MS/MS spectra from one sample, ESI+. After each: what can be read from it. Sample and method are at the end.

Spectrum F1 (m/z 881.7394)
mz: 441.3740, int: 999 "C30H49O2+"
mz: 423.3633, int: 847 "C30H47O+"
mz: 177.1640, int: 400 "C13H21+"
mz: 411.3624, int: 308 "C29H47O+"
mz: 442.3766, int: 193
mz: 424.3662, int: 154
mz: 189.1642, int: 134 "C14H21+"
mz: 203.1795, int: 112 "C15H23+"
mz: 191.1811, int: 94 "C14H23+"
mz: 217.1951, int: 93 "C16H25+"
mz: 405.3523, int: 87 "C30H45+"
mz: 219.1738, int: 84 "C15H23O+"
mz: 201.1653, int: 70 "C15H21+"
mz: 245.1903, int: 69 "C17H25O+"
mz: 109.1011, int: 66 "C8H13+"
mz: 149.1332, int: 57
mz: 412.3674, int: 53
mz: 207.1740, int: 48 "C14H23O+"
mz: 163.1476, int: 43
mz: 195.1742, int: 42 "C13H23O+"
mz: 205.1956, int: 39
mz: 121.1009, int: 39
mz: 221.1921, int: 38
mz: 273.2213, int: 36
mz: 327.2672, int: 34
mz: 205.1578, int: 33
mz: 233.1901, int: 32
mz: 95.0857, int: 31
Interpretation: Ion formula C60H97O4+; adduct and structure open. Estimated probability 0.95. It comes off at 11.3 min.

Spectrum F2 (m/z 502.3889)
mz: 467.3526, int: 999 "C31H47O3+ (loss of H2O + NH3)"
mz: 485.3628, int: 948 "C31H49O4+ (loss of NH3)"
mz: 468.3554, int: 192
mz: 486.3636, int: 189
mz: 449.3427, int: 155 "C31H45O2+ (loss of 2 H2O + NH3)"
mz: 133.1019, int: 134
mz: 391.3219, int: 112 "C25H43O3+"
mz: 319.2245, int: 106
mz: 109.1016, int: 72 "C8H13+"
mz: 329.2487, int: 71 "C22H33O2+"
mz: 123.1174, int: 66
mz: 207.1379, int: 61 "C13H19O2+"
mz: 193.1240, int: 59 "C12H17O2+"
mz: 95.0861, int: 58 "C7H11+"
mz: 119.0859, int: 47 "C9H11+"
mz: 291.2309, int: 47
mz: 333.2422, int: 45 "C21H33O3+"
mz: 149.1326, int: 42
mz: 121.1021, int: 42
mz: 450.3442, int: 38
mz: 305.2474, int: 37
mz: 175.1134, int: 36
mz: 407.3161, int: 34
mz: 111.1162, int: 32
mz: 203.1444, int: 30
mz: 135.1157, int: 29
mz: 273.2198, int: 28
mz: 137.1331, int: 27
Interpretation: Ion C31H52NO4+, likely [M+NH4]+ of C31H48O4; structure open. Estimated probability 0.98. It comes off at 11.4 min.

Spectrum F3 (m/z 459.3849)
mz: 459.3829, int: 999 "precursor"
mz: 363.3257, int: 796 "C24H43O2+ (loss of C6H8O)"
mz: 441.3732, int: 648 "C30H49O2+ (loss of H2O)"
mz: 364.3294, int: 556
mz: 349.3103, int: 412 "C23H41O2+"
mz: 423.3594, int: 366
mz: 398.3129, int: 335
mz: 95.0859, int: 286 "C7H11+"
mz: 109.1008, int: 276 "C8H13+"
mz: 335.2586, int: 263 "C21H35O3+"
mz: 123.1170, int: 229
mz: 424.3596, int: 180
mz: 135.1161, int: 171
mz: 137.1324, int: 161 "C10H17+"
mz: 442.3789, int: 155
mz: 399.3184, int: 144
mz: 81.0700, int: 136 "C6H9+"
mz: 303.3036, int: 132
mz: 149.1319, int: 130
mz: 97.1017, int: 130 "C7H13+"
mz: 121.1016, int: 129
mz: 389.3064, int: 128 "C25H41O3+ (loss of C5H10)"
mz: 151.1466, int: 118
mz: 443.3542, int: 113 "C29H47O3+ (loss of CH4)"
mz: 111.1174, int: 112 "C8H15+"
mz: 177.1639, int: 109 "C13H21+"
mz: 442.3474, int: 104
mz: 163.1489, int: 104
Interpretation: Ion formula C30H51O3+; adduct and structure open. Estimated probability 0.90. It comes off at 11.6 min.

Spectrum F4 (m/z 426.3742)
mz: 409.3464, int: 999 "C29H45O+ (loss of NH3)"
mz: 391.3351, int: 540 "C29H43+ (loss of H2O + NH3)"
mz: 177.1640, int: 349 "C13H21+"
mz: 189.1636, int: 272 "C14H21+"
mz: 426.3756, int: 221 "precursor"
mz: 410.3498, int: 184
mz: 203.1793, int: 150 "C15H23+"
mz: 109.1006, int: 147 "C8H13+"
mz: 215.1805, int: 116 "C16H23+"
mz: 191.1777, int: 107
mz: 392.3375, int: 106
mz: 179.1441, int: 105 "C12H19O+"
mz: 163.1480, int: 98
mz: 187.1486, int: 93 "C14H19+"
mz: 161.1335, int: 90
mz: 201.1645, int: 90 "C15H21+"
mz: 175.1487, int: 90
mz: 147.1161, int: 74
mz: 135.1153, int: 73
mz: 217.1954, int: 73 "C16H25+"
mz: 407.3627, int: 70
mz: 149.1332, int: 65
mz: 121.1010, int: 64
mz: 133.1016, int: 64
mz: 95.0865, int: 63 "C7H11+"
mz: 195.1748, int: 61 "C13H23O+"
mz: 283.2417, int: 56 "C21H31+"
mz: 137.1307, int: 54
Interpretation: Ion formula probably C29H48NO+. Estimated probability 0.84. It comes off at 11.2 min.

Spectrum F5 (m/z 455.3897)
mz: 455.3880, int: 999 "precursor"
mz: 437.3779, int: 498 "C31H49O+ (loss of H2O)"
mz: 121.1017, int: 253
mz: 439.3563, int: 205 "C30H47O2+ (loss of CH4)"
mz: 161.1322, int: 182
mz: 205.1595, int: 173 "C14H21O+"
mz: 427.3946, int: 150 "C30H51O+ (loss of CO)"
mz: 438.3805, int: 135
mz: 123.1181, int: 129
mz: 175.1484, int: 125
mz: 149.1322, int: 100
mz: 409.3825, int: 97 "C30H49+ (loss of CH2O2)"
mz: 163.1473, int: 92
mz: 317.2843, int: 89 "C22H37O+"
mz: 147.1173, int: 84
mz: 189.1644, int: 82 "C14H21+"
mz: 191.1451, int: 78 "C13H19O+"
mz: 187.1486, int: 78 "C14H19+"
mz: 177.1635, int: 77 "C13H21+"
mz: 109.1010, int: 73 "C8H13+"
mz: 173.1338, int: 69 "C13H17+"
mz: 107.0856, int: 61 "C8H11+"
mz: 179.1427, int: 60 "C12H19O+"
mz: 95.0867, int: 60 "C7H11+"
mz: 135.1163, int: 59
mz: 409.3490, int: 55 "C29H45O+ (loss of C2H6O)"
mz: 421.3477, int: 50 "C30H45O+ (loss of CH6O)"
mz: 219.1755, int: 48 "C15H23O+"
Interpretation: Ion formula C31H51O2+; adduct and structure open. Estimated probability 1.00. It comes off at 11.4 min.

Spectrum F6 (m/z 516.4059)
mz: 439.3574, int: 999 "C30H47O2+ (loss of C2H7NO2)"
mz: 421.3470, int: 856 "C30H45O+ (loss of C2H9NO3)"
mz: 481.3665, int: 591 "C32H49O3+ (loss of H2O + NH3)"
mz: 403.3370, int: 239 "C30H43+"
mz: 463.3576, int: 227 "C32H47O2+ (loss of 2 H2O + NH3)"
mz: 109.1016, int: 188 "C8H13+"
mz: 440.3615, int: 186
mz: 422.3520, int: 185
mz: 482.3749, int: 174 "C32H50O3+•"
mz: 516.4062, int: 114 "precursor"
mz: 187.1470, int: 81
mz: 149.1344, int: 72
mz: 175.1474, int: 68
mz: 217.1957, int: 67 "C16H25+"
mz: 173.1310, int: 60
mz: 161.1318, int: 57
mz: 455.3539, int: 54 "C30H47O3+ (loss of C2H7NO)"
mz: 201.1640, int: 53 "C15H21+"
mz: 456.3544, int: 51
mz: 147.1169, int: 51
mz: 464.3607, int: 50
mz: 203.1434, int: 44 "C14H19O+"
mz: 107.0868, int: 44 "C8H11+"
mz: 135.1157, int: 42
mz: 339.2694, int: 40 "C24H35O+"
mz: 133.1017, int: 39
mz: 165.1279, int: 38
mz: 203.1796, int: 36
Interpretation: Ion C32H54NO4+, likely [M+NH4]+ of C32H50O4; structure open. Estimated probability 0.98. It comes off at 11.5 min.

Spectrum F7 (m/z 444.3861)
mz: 409.3463, int: 999 "C29H45O+ (loss of H2O + NH3)"
mz: 391.3354, int: 919 "C29H43+ (loss of 2 H2O + NH3)"
mz: 427.3569, int: 718 "C29H47O2+ (loss of NH3)"
mz: 177.1635, int: 363 "C13H21+"
mz: 426.3794, int: 354
mz: 425.3770, int: 328
mz: 191.1800, int: 272 "C14H23+"
mz: 444.3889, int: 268 "precursor"
mz: 410.3495, int: 249
mz: 189.1656, int: 184 "C14H21+"
mz: 392.3394, int: 173
mz: 201.1632, int: 161 "C15H21+"
mz: 203.1799, int: 155 "C15H23+"
mz: 215.1799, int: 151 "C16H23+"
mz: 175.1475, int: 150
mz: 428.3625, int: 127
mz: 366.3069, int: 119
mz: 109.1005, int: 118 "C8H13+"
mz: 121.1007, int: 115
mz: 149.1306, int: 112
mz: 163.1467, int: 109
mz: 135.1174, int: 104
mz: 161.1326, int: 89
mz: 147.1174, int: 81
mz: 187.1469, int: 80
mz: 192.1836, int: 77
mz: 127.1126, int: 67 "C8H15O+"
mz: 217.1965, int: 66 "C16H25+"
Interpretation: Ion formula C29H50NO2+; adduct and structure open. Estimated probability 0.99. It comes off at 11.7 min.

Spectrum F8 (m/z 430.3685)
mz: 413.3438, int: 999 "C28H45O2+ (loss of NH3)"
mz: 233.1904, int: 725 "C16H25O+"
mz: 395.3284, int: 589
mz: 245.1894, int: 556 "C17H25O+"
mz: 215.1790, int: 258 "C16H23+"
mz: 121.1041, int: 221
mz: 95.0844, int: 194
mz: 109.1014, int: 186 "C8H13+"
mz: 414.3457, int: 164
mz: 177.1639, int: 159 "C13H21+"
mz: 377.3177, int: 133
mz: 135.1185, int: 132
mz: 430.3674, int: 132 "precursor"
mz: 234.1920, int: 126
mz: 201.1643, int: 120 "C15H21+"
mz: 219.1740, int: 119 "C15H23O+"
mz: 107.0850, int: 117 "C8H11+"
mz: 246.1908, int: 103
mz: 185.1218, int: 100
mz: 163.1481, int: 92
mz: 111.0805, int: 91 "C7H11O+"
mz: 149.1319, int: 90
mz: 301.2462, int: 81
mz: 227.1783, int: 77
mz: 93.0696, int: 77 "C7H9+"
mz: 396.3350, int: 74
mz: 125.0973, int: 73 "C8H13O+"
mz: 395.3816, int: 68
Interpretation: Ion formula C28H48NO2+; adduct and structure open. Estimated probability 0.97. It comes off at 11.6 min.

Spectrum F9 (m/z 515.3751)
mz: 455.3514, int: 999 "C30H47O3+ (loss of C2H4O2)"
mz: 437.3416, int: 388 "C30H45O2+ (loss of C2H6O3)"
mz: 515.3764, int: 273 "precursor"
mz: 481.3678, int: 237
mz: 201.1640, int: 202 "C15H21+"
mz: 456.3569, int: 146
mz: 421.3479, int: 137 "C30H45O+ (loss of C2H6O4)"
mz: 161.1329, int: 133
mz: 497.3605, int: 131
mz: 439.3547, int: 107
mz: 187.1486, int: 107 "C14H19+"
mz: 175.1486, int: 99
mz: 133.1031, int: 99
mz: 419.3339, int: 96 "C30H43O+ (loss of C2H8O4)"
mz: 165.1282, int: 90 "C11H17O+"
mz: 438.3499, int: 87
mz: 379.2975, int: 85
mz: 173.1330, int: 78 "C13H17+"
mz: 361.2899, int: 74
mz: 219.1737, int: 70 "C15H23O+"
mz: 109.1017, int: 70 "C8H13+"
mz: 217.1586, int: 65 "C15H21O+"
mz: 107.0851, int: 64 "C8H11+"
mz: 403.3220, int: 63 "C26H43O3+"
mz: 189.1624, int: 62
mz: 135.1169, int: 59
mz: 119.0865, int: 54 "C9H11+"
mz: 205.1588, int: 54 "C14H21O+"
Interpretation: Ion formula C32H51O5+; adduct and structure open. Estimated probability 1.00. It comes off at 11.6 min.

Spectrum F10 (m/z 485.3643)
mz: 467.3522, int: 999 "C31H47O3+ (loss of H2O)"
mz: 485.3616, int: 796 "precursor"
mz: 469.3669, int: 530
mz: 449.3412, int: 301 "C31H45O2+ (loss of 2 H2O)"
mz: 319.2275, int: 233 "C20H31O3+"
mz: 468.3565, int: 222
mz: 133.1012, int: 203
mz: 291.2321, int: 121 "C19H31O2+"
mz: 444.3891, int: 118
mz: 443.3887, int: 118
mz: 191.1776, int: 114
mz: 193.1217, int: 111
mz: 329.2470, int: 102 "C22H33O2+"
mz: 207.1378, int: 94 "C13H19O2+"
mz: 451.3204, int: 90 "C30H43O3+ (loss of CH6O)"
mz: 425.3739, int: 82
mz: 450.3455, int: 81
mz: 175.1130, int: 71 "C12H15O+"
mz: 123.1157, int: 70
mz: 109.1004, int: 70
mz: 451.3602, int: 67
mz: 273.2192, int: 65
mz: 121.1015, int: 64
mz: 161.1347, int: 59
mz: 221.1544, int: 56 "C14H21O2+"
mz: 235.2030, int: 54
mz: 149.1322, int: 54
mz: 95.0863, int: 53 "C7H11+"
Interpretation: Ion formula C31H49O4+; adduct and structure open. Estimated probability 1.00. It comes off at 11.4 min.

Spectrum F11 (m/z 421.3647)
mz: 403.3572, int: 999 "C22H47N2O4+ (loss of H2O)"
mz: 404.3601, int: 234
mz: 361.3089, int: 19
mz: 217.1597, int: 17
mz: 161.1318, int: 17
mz: 109.1007, int: 14
mz: 139.0760, int: 13
Interpretation: Ion C22H49N2O5+; neutral C22H48N2O5, RDBE 0; structure open. It comes off at 11.6 min.

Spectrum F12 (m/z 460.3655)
mz: 349.3106, int: 999 "C23H41O2+"
mz: 95.0857, int: 235 "C7H11+"
mz: 350.3137, int: 177
mz: 109.1011, int: 176 "C8H13+"
mz: 425.3777, int: 127
mz: 123.1180, int: 119
mz: 443.3867, int: 101
mz: 443.3536, int: 97
mz: 81.0703, int: 90 "C6H9+"
mz: 365.3063, int: 80 "C23H41O3+ (loss of C2H9NO3)"
mz: 137.1322, int: 80 "C10H17+"
mz: 97.1012, int: 76 "C7H13+"
mz: 460.3632, int: 73 "precursor"
mz: 135.1161, int: 65
mz: 409.3300, int: 60
mz: 149.1323, int: 58
mz: 163.1498, int: 58
mz: 307.2621, int: 57
mz: 151.1494, int: 54 "C11H19+"
mz: 121.1011, int: 48
mz: 347.2950, int: 45 "C23H39O2+"
mz: 191.1789, int: 45
mz: 442.3749, int: 44
mz: 303.3040, int: 39
mz: 441.3696, int: 38
mz: 111.1164, int: 38
mz: 399.3156, int: 38
mz: 309.2446, int: 38
Interpretation: Ion C25H50NO6+, likely [M+NH4]+ of C25H46O6; structure open. Estimated probability 0.94. It comes off at 11.6 min.

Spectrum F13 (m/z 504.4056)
mz: 459.3834, int: 999 "C30H51O3+ (loss of CH3NO)"
mz: 469.3660, int: 812
mz: 441.3737, int: 732 "C30H49O2+ (loss of CH5NO2)"
mz: 487.3772, int: 504 "C31H51O4+ (loss of NH3)"
mz: 233.2267, int: 471 "C17H29+"
mz: 303.2316, int: 325 "C20H31O2+"
mz: 423.3651, int: 240 "C30H47O+ (loss of CH7NO3)"
mz: 137.1335, int: 197 "C10H17+"
mz: 313.2727, int: 193
mz: 301.2160, int: 184 "C20H29O2+"
mz: 470.3698, int: 181
mz: 149.1323, int: 180
mz: 460.3882, int: 180
mz: 504.4005, int: 173
mz: 123.1170, int: 159
mz: 109.1010, int: 155 "C8H13+"
mz: 207.1386, int: 148 "C13H19O2+"
mz: 95.0862, int: 144 "C7H11+"
mz: 442.3774, int: 138
mz: 451.3584, int: 134 "C31H47O2+ (loss of 2 H2O + NH3)"
mz: 163.1474, int: 129
mz: 259.2427, int: 113 "C19H31+"
mz: 231.1226, int: 110
mz: 247.2409, int: 110
mz: 488.3827, int: 105
mz: 121.1014, int: 105
mz: 255.1570, int: 104
mz: 443.3870, int: 102
Interpretation: Ion formula C31H54NO4+; adduct and structure open. Estimated probability 0.98. It comes off at 11.6 min.

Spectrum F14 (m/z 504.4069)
mz: 459.3842, int: 999 "C30H51O3+ (loss of CH3NO)"
mz: 441.3736, int: 722 "C30H49O2+ (loss of CH5NO2)"
mz: 469.3684, int: 653 "C31H49O3+ (loss of H2O + NH3)"
mz: 219.2110, int: 450 "C16H27+"
mz: 487.3790, int: 435 "C31H51O4+ (loss of NH3)"
mz: 460.3868, int: 235
mz: 423.3643, int: 214 "C30H47O+ (loss of CH7NO3)"
mz: 451.3569, int: 209 "C31H47O2+ (loss of 2 H2O + NH3)"
mz: 504.4019, int: 187 "precursor"
mz: 245.2267, int: 181 "C18H29+"
mz: 442.3746, int: 169
mz: 291.2318, int: 156 "C19H31O2+"
mz: 233.2267, int: 146 "C17H29+"
mz: 317.2476, int: 145 "C21H33O2+"
mz: 470.3712, int: 143
mz: 163.1493, int: 140
mz: 149.1320, int: 138
mz: 123.1168, int: 125
mz: 95.0859, int: 120 "C7H11+"
mz: 121.1015, int: 118
mz: 221.1528, int: 112
mz: 315.2314, int: 107 "C21H31O2+"
mz: 109.1010, int: 100 "C8H13+"
mz: 161.1321, int: 95
mz: 488.3798, int: 90
mz: 169.1223, int: 85 "C10H17O2+"
mz: 135.1168, int: 82
mz: 151.1120, int: 79 "C10H15O+"
Interpretation: Ion formula C31H54NO4+; adduct and structure open. Estimated probability 0.98. It comes off at 11.2 min.

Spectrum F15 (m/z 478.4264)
mz: 461.3991, int: 999 "C30H53O3+ (loss of NH3)"
mz: 443.3872, int: 862 "C30H51O2+ (loss of H2O + NH3)"
mz: 443.3556, int: 643
mz: 425.3770, int: 474 "C30H49O+ (loss of 2 H2O + NH3)"
mz: 433.3678, int: 209 "C28H49O3+ (loss of C2H7N)"
mz: 241.1444, int: 200
mz: 462.4037, int: 189
mz: 191.1800, int: 171 "C14H23+"
mz: 444.3905, int: 152
mz: 193.1222, int: 104 "C12H17O2+"
mz: 221.2244, int: 104
mz: 442.3762, int: 91
mz: 426.3859, int: 91
mz: 109.1005, int: 87 "C8H13+"
mz: 211.1322, int: 74
mz: 444.3514, int: 71
mz: 415.3576, int: 68 "C28H47O2+ (loss of C2H9NO)"
mz: 95.0855, int: 66 "C7H11+"
mz: 151.1499, int: 62
mz: 137.1329, int: 59 "C10H17+"
mz: 223.1321, int: 56
mz: 165.1630, int: 53
mz: 205.1945, int: 45
mz: 247.2419, int: 44 "C18H31+"
mz: 460.3778, int: 44
mz: 426.3539, int: 42
mz: 223.1687, int: 38
mz: 235.2041, int: 38
Interpretation: Ion C30H56NO3+, likely [M+NH4]+ of C30H52O3; structure open. Estimated probability 0.92. It comes off at 11.6 min.

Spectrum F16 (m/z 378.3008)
mz: 175.1490, int: 999
mz: 193.1594, int: 340 "C13H21O+"
mz: 135.1173, int: 181
mz: 133.1013, int: 123
mz: 176.1519, int: 92
mz: 119.0855, int: 83 "C9H11+"
mz: 147.1186, int: 23
mz: 156.1393, int: 23
mz: 107.0864, int: 19
mz: 169.1210, int: 18
mz: 123.1165, int: 17
mz: 361.2721, int: 17
mz: 136.1188, int: 16
mz: 194.1612, int: 15
mz: 123.0791, int: 13
mz: 120.0889, int: 12
mz: 105.0730, int: 11
mz: 151.1121, int: 11
mz: 93.0714, int: 11
Interpretation: Ion formula C23H40NO3+; adduct and structure open. Class: Prenol lipids. Estimated probability 0.98. It comes off at 11.5 min.

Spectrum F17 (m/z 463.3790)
mz: 427.3577, int: 999 "C29H47O2+ (loss of 2 H2O)"
mz: 165.0916, int: 501 "C10H13O2+"
mz: 428.3611, int: 239
mz: 445.3665, int: 69 "C29H49O3+ (loss of H2O)"
mz: 205.1217, int: 54
mz: 345.2784, int: 37
mz: 166.0943, int: 32
mz: 231.1356, int: 25
mz: 163.1126, int: 23
mz: 203.1072, int: 23
mz: 409.3523, int: 23
mz: 177.0923, int: 23
mz: 191.1063, int: 22
mz: 97.1020, int: 19
mz: 289.2161, int: 18
mz: 111.1152, int: 17
mz: 371.2934, int: 17
mz: 446.3742, int: 16
mz: 149.0978, int: 16
mz: 81.0706, int: 15
mz: 83.0858, int: 15
mz: 301.2198, int: 14
mz: 399.3225, int: 13
mz: 219.1379, int: 13
mz: 331.2654, int: 12
mz: 95.0869, int: 12
mz: 275.2007, int: 11
mz: 203.1442, int: 11
Interpretation: Ion formula C29H51O4+; adduct and structure open. Class: Prenol lipids. Estimated probability 1.00. It comes off at 11.4 min.

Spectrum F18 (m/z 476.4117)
mz: 441.3739, int: 999 "C30H49O2+ (loss of H2O + NH3)"
mz: 423.3628, int: 331 "C30H47O+ (loss of 2 H2O + NH3)"
mz: 442.3767, int: 218
mz: 357.2773, int: 104
mz: 233.2266, int: 97 "C17H29+"
mz: 217.1954, int: 90 "C16H25+"
mz: 247.2419, int: 83 "C18H31+"
mz: 299.2368, int: 70
mz: 109.1010, int: 65 "C8H13+"
mz: 424.3669, int: 65
mz: 221.1541, int: 63 "C14H21O2+"
mz: 339.2701, int: 61
mz: 123.1175, int: 56
mz: 405.3524, int: 50 "C30H45+ (loss of H9NO3)"
mz: 459.3810, int: 49
mz: 209.1537, int: 48 "C13H21O2+"
mz: 149.1324, int: 43
mz: 301.2520, int: 43 "C21H33O+"
mz: 107.0859, int: 42 "C8H11+"
mz: 399.3266, int: 39
mz: 121.1013, int: 38
mz: 135.1166, int: 37
mz: 315.2311, int: 37
mz: 191.1793, int: 36
mz: 317.2472, int: 36
mz: 163.1493, int: 35
mz: 95.0855, int: 35
mz: 191.1427, int: 34
Interpretation: Ion C30H54NO3+, likely [M+NH4]+ of C30H50O3; structure open. Estimated probability 0.99. It comes off at 11.4 min.

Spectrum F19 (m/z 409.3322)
mz: 349.3096, int: 999 "C23H41O2+ (loss of C2H4O2)"
mz: 95.0861, int: 518 "C7H11+"
mz: 289.2887, int: 480 "C21H37+"
mz: 109.1005, int: 325 "C8H13+"
mz: 123.1180, int: 308
mz: 149.1323, int: 280
mz: 135.1177, int: 219
mz: 121.1000, int: 190
mz: 137.1335, int: 180 "C10H17+"
mz: 81.0710, int: 155 "C6H9+"
mz: 163.1485, int: 152
mz: 107.0860, int: 144 "C8H11+"
mz: 93.0693, int: 131 "C7H9+"
mz: 350.3120, int: 128
mz: 251.0508, int: 124
mz: 111.1178, int: 96 "C8H15+"
mz: 151.1479, int: 87 "C11H19+"
mz: 177.1647, int: 86 "C13H21+"
mz: 83.0858, int: 83 "C6H11+"
mz: 97.1029, int: 80
mz: 290.2929, int: 78
mz: 307.2636, int: 75 "C20H35O2+"
mz: 96.0883, int: 69
mz: 252.0494, int: 66
mz: 207.2134, int: 64
mz: 191.1819, int: 53
mz: 193.1948, int: 52 "C14H25+"
mz: 179.1783, int: 49
Interpretation: Ion formula probably C25H45O4+. Estimated probability 0.81. It comes off at 11.1 min.

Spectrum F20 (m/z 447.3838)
mz: 429.3734, int: 999 "C29H49O2+ (loss of H2O)"
mz: 447.3830, int: 572 "precursor"
mz: 411.3629, int: 277 "C29H47O+ (loss of 2 H2O)"
mz: 430.3764, int: 225
mz: 207.2095, int: 88
mz: 95.0851, int: 87 "C7H11+"
mz: 393.3534, int: 83 "C29H45+ (loss of 3 H2O)"
mz: 412.3645, int: 83
mz: 165.1281, int: 71 "C11H17O+"
mz: 147.1168, int: 66
mz: 191.1440, int: 58 "C13H19O+"
mz: 401.3753, int: 50
mz: 109.1012, int: 46 "C8H13+"
mz: 159.1159, int: 46
mz: 107.0874, int: 44
mz: 149.1317, int: 43
mz: 215.1791, int: 38
mz: 97.1002, int: 37
mz: 189.1256, int: 36
mz: 209.1531, int: 35
mz: 173.1333, int: 34
mz: 193.1949, int: 34
mz: 161.1308, int: 34
mz: 121.1041, int: 33
mz: 133.1004, int: 32
mz: 219.2144, int: 31
mz: 151.1088, int: 31
mz: 207.1365, int: 31
Interpretation: Ion formula probably C29H51O3+. Estimated probability 0.88. It comes off at 11.2 min.

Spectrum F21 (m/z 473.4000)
mz: 455.3892, int: 999 "C31H51O2+ (loss of H2O)"
mz: 437.3782, int: 568 "C31H49O+ (loss of 2 H2O)"
mz: 456.3912, int: 233
mz: 121.1015, int: 231
mz: 473.3987, int: 194 "precursor"
mz: 161.1326, int: 183
mz: 319.2639, int: 180 "C21H35O2+"
mz: 427.3941, int: 177 "C30H51O+ (loss of CH2O2)"
mz: 205.1592, int: 149 "C14H21O+"
mz: 439.3574, int: 133 "C30H47O2+ (loss of CH6O)"
mz: 317.2832, int: 128 "C22H37O+"
mz: 438.3824, int: 123
mz: 175.1490, int: 118
mz: 409.3825, int: 114 "C30H49+ (loss of CH2O2 + H2O)"
mz: 457.3680, int: 110 "C30H49O3+ (loss of CH4)"
mz: 147.1173, int: 106
mz: 123.1167, int: 101
mz: 139.1114, int: 93 "C9H15O+"
mz: 165.1267, int: 83
mz: 149.1329, int: 81
mz: 189.1646, int: 70 "C14H21+"
mz: 187.1476, int: 67 "C14H19+"
mz: 179.1435, int: 62 "C12H19O+"
mz: 109.1011, int: 58 "C8H13+"
mz: 191.1426, int: 56 "C13H19O+"
mz: 163.1483, int: 54
mz: 95.0858, int: 53 "C7H11+"
mz: 173.1323, int: 47 "C13H17+"
Interpretation: Ion C31H53O3+, likely [M+H]+ of C31H52O3; structure open. Estimated probability 0.83. It comes off at 11.4 min.

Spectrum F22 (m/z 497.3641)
mz: 497.3637, int: 999 "precursor"
mz: 437.3417, int: 786 "C30H45O2+ (loss of C2H4O2)"
mz: 403.3349, int: 225 "C30H43+ (loss of C2H6O4)"
mz: 161.1319, int: 156
mz: 438.3470, int: 139
mz: 461.3636, int: 135
mz: 479.3534, int: 135 "C32H47O3+ (loss of H2O)"
mz: 175.1469, int: 113
mz: 419.3304, int: 109 "C30H43O+ (loss of C2H6O3)"
mz: 463.3610, int: 100
mz: 361.2872, int: 97
mz: 199.1471, int: 92
mz: 187.1474, int: 86
mz: 462.3679, int: 76
mz: 308.1875, int: 76
mz: 185.1332, int: 63 "C14H17+"
mz: 135.1156, int: 62
mz: 173.1328, int: 61 "C13H17+"
mz: 421.3124, int: 60 "C29H41O2+ (loss of C3H8O2)"
mz: 109.1012, int: 58 "C8H13+"
mz: 147.1187, int: 57
mz: 133.1014, int: 55
mz: 243.2101, int: 54 "C18H27+"
mz: 215.1790, int: 51 "C16H23+"
mz: 379.2936, int: 51
mz: 443.3476, int: 50
mz: 95.0854, int: 47 "C7H11+"
mz: 119.0853, int: 44 "C9H11+"
Interpretation: Ion formula C32H49O4+; adduct and structure open. Estimated probability 1.00. It comes off at 11.5 min.

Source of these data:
Source given for the study: eudicotyledons
MS platform: Maxis II q-TOF
Preparation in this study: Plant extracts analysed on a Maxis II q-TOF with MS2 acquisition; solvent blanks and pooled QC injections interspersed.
Data set: Various plant parts
